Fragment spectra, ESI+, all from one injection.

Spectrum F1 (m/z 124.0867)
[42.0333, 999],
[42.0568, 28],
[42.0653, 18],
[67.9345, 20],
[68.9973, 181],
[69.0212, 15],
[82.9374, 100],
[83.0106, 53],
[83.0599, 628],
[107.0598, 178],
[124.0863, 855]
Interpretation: The ion is C6H10N3+. Retention time: 310 s.
Fragment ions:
  124.0863 precursor
  107.0598 C6H7N2+ (loss of NH3)
  83.0599 C4H7N2+ (loss of C2H3N)
  42.0333 C2H4N+ (loss of C4H6N2)

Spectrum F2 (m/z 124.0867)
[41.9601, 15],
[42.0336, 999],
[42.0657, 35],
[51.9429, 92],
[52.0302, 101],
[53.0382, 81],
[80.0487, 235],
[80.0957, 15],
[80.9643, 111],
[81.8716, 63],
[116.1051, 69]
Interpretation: The ion is C6H10N3+. Retention time: 314 s.
Fragment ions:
  80.0487 C5H6N+ (loss of CH4N2)
  53.0382 C4H5+ (loss of C2H5N3)
  42.0336 C2H4N+ (loss of C4H6N2)

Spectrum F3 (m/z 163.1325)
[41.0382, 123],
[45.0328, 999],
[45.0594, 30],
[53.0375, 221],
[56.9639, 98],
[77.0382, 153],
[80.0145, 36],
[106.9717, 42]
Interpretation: Ion C8H19O3+, likely [M+H]+ of C8H18O3; structure open. Retention time: 317 s.
Fragment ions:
  53.0375 C4H5+
  45.0328 C2H5O+
  41.0382 C3H5+
Chance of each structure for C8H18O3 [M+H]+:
  Diethylene glycol diethyl ether, CCOCCOCCOCC 0.26
  none of these 0.74

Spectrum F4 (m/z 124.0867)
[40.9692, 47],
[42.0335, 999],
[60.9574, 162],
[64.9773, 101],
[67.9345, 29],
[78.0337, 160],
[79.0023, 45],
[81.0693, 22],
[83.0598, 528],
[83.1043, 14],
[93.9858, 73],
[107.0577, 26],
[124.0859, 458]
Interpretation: The ion is C6H10N3+. Retention time: 317 s.
Fragment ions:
  124.0859 precursor
  83.0598 C4H7N2+ (loss of C2H3N)
  78.0337 C5H4N+ (loss of CH6N2)
  42.0335 C2H4N+ (loss of C4H6N2)

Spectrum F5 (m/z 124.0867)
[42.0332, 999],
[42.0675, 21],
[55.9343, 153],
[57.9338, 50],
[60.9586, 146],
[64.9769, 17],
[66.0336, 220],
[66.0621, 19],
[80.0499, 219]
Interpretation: Ion C6H10N3+, likely [M+H]+ of C6H9N3; structure open. Retention time: 317 s.
Fragment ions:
  80.0499 C5H6N+ (loss of CH4N2)
  66.0336 C4H4N+ (loss of C2H6N2)
  42.0332 C2H4N+ (loss of C4H6N2)
Chance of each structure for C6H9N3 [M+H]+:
  2,4,6-trimethyl-1,3,5-triazine, Cc1nc(C)nc(C)n1 0.17
  2-amino-4,6-dimethylpyrimidine, Cc1cc(C)nc(N)n1 0.05
  Cyanomethine, Cc1cc(N)nc(C)n1 0.04
  none of these 0.74

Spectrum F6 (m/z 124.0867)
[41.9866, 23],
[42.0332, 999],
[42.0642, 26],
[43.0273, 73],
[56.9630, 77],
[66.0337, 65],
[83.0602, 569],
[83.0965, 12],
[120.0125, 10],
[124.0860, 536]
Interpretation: The ion is C6H10N3+. Retention time: 321 s.
Fragment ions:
  124.0860 precursor
  83.0602 C4H7N2+ (loss of C2H3N)
  66.0337 C4H4N+ (loss of C2H6N2)
  42.0332 C2H4N+ (loss of C4H6N2)

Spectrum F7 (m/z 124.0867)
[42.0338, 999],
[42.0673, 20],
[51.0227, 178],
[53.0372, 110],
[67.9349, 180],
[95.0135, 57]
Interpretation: Ion C6H10N3+, likely [M+H]+ of C6H9N3; structure open. Retention time: 328 s.
Fragment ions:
  51.0227 C4H3+ (loss of C2H7N3)
  42.0338 C2H4N+ (loss of C4H6N2)

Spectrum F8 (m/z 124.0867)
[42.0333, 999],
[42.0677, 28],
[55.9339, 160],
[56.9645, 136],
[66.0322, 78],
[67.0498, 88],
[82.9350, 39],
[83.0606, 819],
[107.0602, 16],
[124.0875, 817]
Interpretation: The ion is C6H10N3+. Retention time: 333 s.
Fragment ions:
  124.0875 precursor
  83.0606 C4H7N2+ (loss of C2H3N)
  42.0333 C2H4N+ (loss of C4H6N2)

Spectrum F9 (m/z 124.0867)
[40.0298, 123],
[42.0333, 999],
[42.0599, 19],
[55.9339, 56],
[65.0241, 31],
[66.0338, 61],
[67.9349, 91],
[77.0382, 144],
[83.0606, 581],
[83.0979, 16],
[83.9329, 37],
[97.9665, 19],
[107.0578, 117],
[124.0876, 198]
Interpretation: The ion is C6H10N3+. Retention time: 340 s.
Fragment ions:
  124.0876 precursor
  83.0606 C4H7N2+ (loss of C2H3N)
  66.0338 C4H4N+ (loss of C2H6N2)
  42.0333 C2H4N+ (loss of C4H6N2)

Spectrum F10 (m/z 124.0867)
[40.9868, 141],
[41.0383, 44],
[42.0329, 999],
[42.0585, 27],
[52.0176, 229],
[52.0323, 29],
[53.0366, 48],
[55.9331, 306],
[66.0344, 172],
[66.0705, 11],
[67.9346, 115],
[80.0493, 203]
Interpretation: Ion C6H10N3+, likely [M+H]+ of C6H9N3; structure open. Retention time: 340 s.
Fragment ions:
  80.0493 C5H6N+ (loss of CH4N2)
  66.0344 C4H4N+ (loss of C2H6N2)
  52.0176 C3H2N+ (loss of C3H8N2)
  42.0329 C2H4N+ (loss of C4H6N2)
  41.0383 C3H5+ (loss of C3H5N3)
Chance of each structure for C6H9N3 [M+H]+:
  3,3'-Iminobispropanenitrile, N#CCCNCCC#N 0.23
  none of these 0.77

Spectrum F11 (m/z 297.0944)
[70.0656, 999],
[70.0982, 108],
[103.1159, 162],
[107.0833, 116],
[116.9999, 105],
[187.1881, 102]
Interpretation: No annotation. Retention time: 347 s.

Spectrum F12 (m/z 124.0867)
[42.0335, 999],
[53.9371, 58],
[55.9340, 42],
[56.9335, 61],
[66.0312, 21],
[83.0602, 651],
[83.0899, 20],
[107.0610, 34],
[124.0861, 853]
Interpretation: The ion is C6H10N3+. Retention time: 352 s.
Fragment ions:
  124.0861 precursor
  83.0602 C4H7N2+ (loss of C2H3N)
  42.0335 C2H4N+ (loss of C4H6N2)

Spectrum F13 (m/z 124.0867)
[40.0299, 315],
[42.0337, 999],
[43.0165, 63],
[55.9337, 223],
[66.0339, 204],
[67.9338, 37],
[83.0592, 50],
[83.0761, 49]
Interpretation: Ion C6H10N3+, likely [M+H]+ of C6H9N3; structure open. Retention time: 356 s.
Fragment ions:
  66.0339 C4H4N+ (loss of C2H6N2)
  42.0337 C2H4N+ (loss of C4H6N2)
Chance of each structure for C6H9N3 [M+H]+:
  2,4,6-trimethyl-1,3,5-triazine, Cc1nc(C)nc(C)n1 0.17
  2-amino-4,6-dimethylpyrimidine, Cc1cc(C)nc(N)n1 0.05
  Cyanomethine, Cc1cc(N)nc(C)n1 0.04
  none of these 0.74

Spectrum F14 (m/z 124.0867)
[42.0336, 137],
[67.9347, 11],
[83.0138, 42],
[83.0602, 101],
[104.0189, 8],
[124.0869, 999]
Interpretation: The ion is C6H10N3+. Likely class: Organonitrogen compounds. Retention time: 359 s.
Fragment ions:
  124.0869 precursor
  83.0602 C4H7N2+ (loss of C2H3N)
  42.0336 C2H4N+ (loss of C4H6N2)

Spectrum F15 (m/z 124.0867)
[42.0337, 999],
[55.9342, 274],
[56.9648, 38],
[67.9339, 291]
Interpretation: Ion C6H10N3+, likely [M+H]+ of C6H9N3; structure open. Retention time: 359 s.
Fragment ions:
  42.0337 C2H4N+ (loss of C4H6N2)
Chance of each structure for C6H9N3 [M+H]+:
  2,4,6-trimethyl-1,3,5-triazine, Cc1nc(C)nc(C)n1 0.18
  2-amino-4,6-dimethylpyrimidine, Cc1cc(C)nc(N)n1 0.05
  Cyanomethine, Cc1cc(N)nc(C)n1 0.04
  none of these 0.73

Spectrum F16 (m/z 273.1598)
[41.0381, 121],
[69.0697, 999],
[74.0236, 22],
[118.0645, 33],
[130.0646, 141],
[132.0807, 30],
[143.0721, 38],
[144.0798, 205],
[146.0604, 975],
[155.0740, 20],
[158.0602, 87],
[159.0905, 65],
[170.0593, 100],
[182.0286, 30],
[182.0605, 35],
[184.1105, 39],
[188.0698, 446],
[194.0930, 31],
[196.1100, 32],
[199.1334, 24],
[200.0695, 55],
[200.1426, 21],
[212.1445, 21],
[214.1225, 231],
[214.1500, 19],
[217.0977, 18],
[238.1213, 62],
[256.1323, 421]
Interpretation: Ion C16H21N2O2+, likely [M+H]+ of C16H20N2O2; structure open. Likely class: Indoles and derivatives. Retention time: 361 s.
Fragment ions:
  256.1323 C16H18NO2+ (loss of NH3)
  238.1213 C16H16NO+ (loss of H2O + NH3)
  214.1225 C14H16NO+ (loss of C2H5NO)
  200.0695 C12H10NO2+ (loss of C4H11N)
  188.0698 C11H10NO2+ (loss of C5H11N)
  170.0593 C11H8NO+
  159.0905 C10H11N2+
  158.0602 C10H8NO+
  146.0604 C9H8NO+
  144.0798 C10H10N+
  130.0646 C9H8N+
  69.0697 C5H9+
  41.0381 C3H5+
Chance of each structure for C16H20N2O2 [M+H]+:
  2-amino-3-[1-(3-methylbut-2-enyl)indol-3-yl]propanoic acid, CC(C)=CCn1cc(CC(N)C(=O)O)c2ccccc21 0.05
  CC(C)=CCc1cccc2[nH]cc(CC(N)C(=O)O)c12 0.04
  7-(3-methylbut-2-enyl)-tryptophan, CC(C)=CCc1cccc2c(CC(N)C(=O)O)c[nH]c12 0.03
  R-n-dmat, C=CC(C)(C)n1cc(CC(N)C(=O)O)c2ccccc21 0.03
  none of these 0.85

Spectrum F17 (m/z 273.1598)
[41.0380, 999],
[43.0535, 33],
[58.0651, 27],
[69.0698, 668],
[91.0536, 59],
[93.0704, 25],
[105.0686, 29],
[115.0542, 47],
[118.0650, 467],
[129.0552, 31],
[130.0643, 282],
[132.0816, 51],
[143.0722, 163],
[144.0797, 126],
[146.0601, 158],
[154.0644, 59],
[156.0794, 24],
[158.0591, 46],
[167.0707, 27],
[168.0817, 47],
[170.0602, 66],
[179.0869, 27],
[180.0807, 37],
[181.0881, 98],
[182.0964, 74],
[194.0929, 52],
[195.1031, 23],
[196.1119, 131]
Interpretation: The ion is C16H21N2O2+. Retention time: 361 s.
Fragment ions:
  196.1119 C14H14N+ (loss of C2H7NO2)
  182.0964 C13H12N+ (loss of C3H9NO2)
  170.0602 C11H8NO+
  158.0591 C10H8NO+
  154.0644 C11H8N+
  146.0601 C9H8NO+
  144.0797 C10H10N+
  143.0722 C10H9N+•
  130.0643 C9H8N+
  118.0650 C8H8N+
  115.0542 C9H7+
  91.0536 C7H7+
  69.0698 C5H9+
  41.0380 C3H5+
Chance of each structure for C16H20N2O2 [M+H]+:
  2-amino-3-[1-(3-methylbut-2-enyl)indol-3-yl]propanoic acid, CC(C)=CCn1cc(CC(N)C(=O)O)c2ccccc21 0.04
  R-n-dmat, C=CC(C)(C)n1cc(CC(N)C(=O)O)c2ccccc21 0.04
  CC(C)=CCc1cccc2[nH]cc(CC(N)C(=O)O)c12 0.04
  none of these 0.88

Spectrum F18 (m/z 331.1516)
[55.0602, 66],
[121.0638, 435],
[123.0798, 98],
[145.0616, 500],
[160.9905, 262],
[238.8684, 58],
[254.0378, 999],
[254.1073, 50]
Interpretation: Not annotated. Retention time: 363 s.

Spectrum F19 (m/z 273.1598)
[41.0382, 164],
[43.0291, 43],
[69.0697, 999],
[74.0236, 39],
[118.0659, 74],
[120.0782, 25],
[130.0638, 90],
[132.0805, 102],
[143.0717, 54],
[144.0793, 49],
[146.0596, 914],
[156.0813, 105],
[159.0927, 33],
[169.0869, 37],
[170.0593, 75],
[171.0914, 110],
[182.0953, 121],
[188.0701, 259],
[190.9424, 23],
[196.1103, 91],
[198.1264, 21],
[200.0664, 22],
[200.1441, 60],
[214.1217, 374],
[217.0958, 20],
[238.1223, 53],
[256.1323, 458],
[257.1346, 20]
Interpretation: Ion C16H21N2O2+, likely [M+H]+ of C16H20N2O2; structure open. Likely class: Indoles and derivatives. Retention time: 364 s.
Fragment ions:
  256.1323 C16H18NO2+ (loss of NH3)
  238.1223 C16H16NO+ (loss of H2O + NH3)
  214.1217 C14H16NO+ (loss of C2H5NO)
  188.0701 C11H10NO2+ (loss of C5H11N)
  182.0953 C13H12N+ (loss of C3H9NO2)
  171.0914 C11H11N2+
  170.0593 C11H8NO+
  156.0813 C11H10N+
  146.0596 C9H8NO+
  132.0805 C9H10N+
  118.0659 C8H8N+
  69.0697 C5H9+
  41.0382 C3H5+
Chance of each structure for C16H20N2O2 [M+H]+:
  2-amino-3-[1-(3-methylbut-2-enyl)indol-3-yl]propanoic acid, CC(C)=CCn1cc(CC(N)C(=O)O)c2ccccc21 0.05
  CC(C)=CCc1cccc2[nH]cc(CC(N)C(=O)O)c12 0.04
  7-(3-methylbut-2-enyl)-tryptophan, CC(C)=CCc1cccc2c(CC(N)C(=O)O)c[nH]c12 0.03
  R-n-dmat, C=CC(C)(C)n1cc(CC(N)C(=O)O)c2ccccc21 0.03
  none of these 0.85

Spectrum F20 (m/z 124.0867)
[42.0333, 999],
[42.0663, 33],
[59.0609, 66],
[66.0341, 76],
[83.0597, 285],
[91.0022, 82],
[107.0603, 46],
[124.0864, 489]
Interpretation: The ion is C6H10N3+. Retention time: 364 s.
Fragment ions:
  124.0864 precursor
  107.0603 C6H7N2+ (loss of NH3)
  83.0597 C4H7N2+ (loss of C2H3N)
  66.0341 C4H4N+ (loss of C2H6N2)
  59.0609 C2H7N2+ (loss of C4H3N)
  42.0333 C2H4N+ (loss of C4H6N2)

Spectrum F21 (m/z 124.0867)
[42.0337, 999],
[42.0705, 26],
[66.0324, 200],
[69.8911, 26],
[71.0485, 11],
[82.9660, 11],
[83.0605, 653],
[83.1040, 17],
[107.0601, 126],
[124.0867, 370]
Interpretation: The ion is C6H10N3+. Retention time: 367 s.
Fragment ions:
  124.0867 precursor
  107.0601 C6H7N2+ (loss of NH3)
  83.0605 C4H7N2+ (loss of C2H3N)
  42.0337 C2H4N+ (loss of C4H6N2)

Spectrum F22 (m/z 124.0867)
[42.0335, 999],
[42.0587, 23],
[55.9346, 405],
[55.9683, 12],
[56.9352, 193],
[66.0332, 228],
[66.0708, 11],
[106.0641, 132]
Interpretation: Ion C6H10N3+, likely [M+H]+ of C6H9N3; structure open. Retention time: 368 s.
Fragment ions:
  66.0332 C4H4N+ (loss of C2H6N2)
  42.0335 C2H4N+ (loss of C4H6N2)
Chance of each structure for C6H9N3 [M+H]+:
  2,4,6-trimethyl-1,3,5-triazine, Cc1nc(C)nc(C)n1 0.17
  2-amino-4,6-dimethylpyrimidine, Cc1cc(C)nc(N)n1 0.05
  Cyanomethine, Cc1cc(N)nc(C)n1 0.04
  none of these 0.74

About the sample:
Species: Aspergillus section Flavi
Mass spectrometer: Agilent Quadrupole Time-of-Flight LC/MS
Preparation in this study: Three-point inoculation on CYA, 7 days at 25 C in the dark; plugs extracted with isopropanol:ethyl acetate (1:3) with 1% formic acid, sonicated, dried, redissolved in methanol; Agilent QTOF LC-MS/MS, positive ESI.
Sample: material: agar culture plugs; extract: isopropanol:ethyl acetate (1:3) with 1% formic acid; medium: Czapek yeast agar (CYA); time: 7 days
Study: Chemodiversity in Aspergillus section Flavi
